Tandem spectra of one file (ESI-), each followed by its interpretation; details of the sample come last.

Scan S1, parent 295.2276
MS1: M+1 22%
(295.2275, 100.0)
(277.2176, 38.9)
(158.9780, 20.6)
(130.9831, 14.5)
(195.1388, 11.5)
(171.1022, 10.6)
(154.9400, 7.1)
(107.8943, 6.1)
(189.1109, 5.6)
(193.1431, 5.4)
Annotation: Ion formula C18H31O3-; adduct and structure open. RT 3.7 min. CE 30.
Annotated peaks: 295.2275 precursor | 277.2176 C18H29O2- | 195.1388 C12H19O2- | 171.1022 C9H15O3-

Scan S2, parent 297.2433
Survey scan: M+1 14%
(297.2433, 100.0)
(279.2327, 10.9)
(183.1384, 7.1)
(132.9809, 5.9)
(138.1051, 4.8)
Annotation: Ion formula C18H33O3-; adduct and structure open. Likely class: Fatty Acyls. RT 3.7 min. CE 30.
Annotated peaks: 297.2433 precursor | 279.2327 C18H31O2- | 183.1384 C11H19O2-

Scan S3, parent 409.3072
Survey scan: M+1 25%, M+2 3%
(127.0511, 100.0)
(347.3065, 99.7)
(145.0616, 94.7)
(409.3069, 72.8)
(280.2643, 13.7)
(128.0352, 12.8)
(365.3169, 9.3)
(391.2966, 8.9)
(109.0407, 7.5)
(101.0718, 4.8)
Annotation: Ion formula C23H41N2O4-; adduct and structure open. RT 3.7 min. CE 30.
Annotated peaks: 409.3069 precursor | 391.2966 C23H39N2O3- | 365.3169 C22H41N2O2- | 347.3065 C22H39N2O- | 280.2643 C18H34NO- | 145.0616 C5H9N2O3- | 128.0352 C5H6NO3- | 127.0511 C5H7N2O2- | 109.0407 C5H5N2O- | 101.0718 C4H9N2O-

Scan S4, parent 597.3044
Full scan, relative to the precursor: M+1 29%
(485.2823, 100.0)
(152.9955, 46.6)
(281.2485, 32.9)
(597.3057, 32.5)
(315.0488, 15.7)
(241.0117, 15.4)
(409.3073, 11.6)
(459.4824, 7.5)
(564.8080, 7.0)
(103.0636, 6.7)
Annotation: [M-H]- of LPI 18:1, C27H51O12P (rule-based lipid annotation). RT 3.8 min. CE 30.
Annotated peaks: 597.3057 precursor | 409.3073 C21H46O5P- | 315.0488 C9H16O10P- | 281.2485 C18H33O2- | 241.0117 C6H10O8P- | 152.9955 C3H6O5P-

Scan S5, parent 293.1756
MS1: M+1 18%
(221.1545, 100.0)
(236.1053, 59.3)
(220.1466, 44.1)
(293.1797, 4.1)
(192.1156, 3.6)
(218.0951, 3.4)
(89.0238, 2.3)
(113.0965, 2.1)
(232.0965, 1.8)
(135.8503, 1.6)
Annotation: Formula only (level 4): ion C17H25O4-; adduct uncertain. RT 3.8 min. CE 30.
Annotated peaks: 236.1053 C13H16O4-• | 221.1545 C14H21O2- | 220.1466 C14H20O2-•

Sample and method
Sample origin: Helicoverpa armigera
Instrument: Thermo Fusion Tribrid Orbitrap
Preparation in this study: Lipids extracted from whole larvae with MTBE/methanol/water (Matyash); reversed-phase UPLC, Orbitrap Fusion Tribrid, ESI positive and negative modes, MS1 120,000 resolution, data-dependent MS/MS.
This injection: time: early response (0.5-6 h); treatment: artificial diet (control); material: whole larvae; medium: artificial diet; method: negative mode
Title: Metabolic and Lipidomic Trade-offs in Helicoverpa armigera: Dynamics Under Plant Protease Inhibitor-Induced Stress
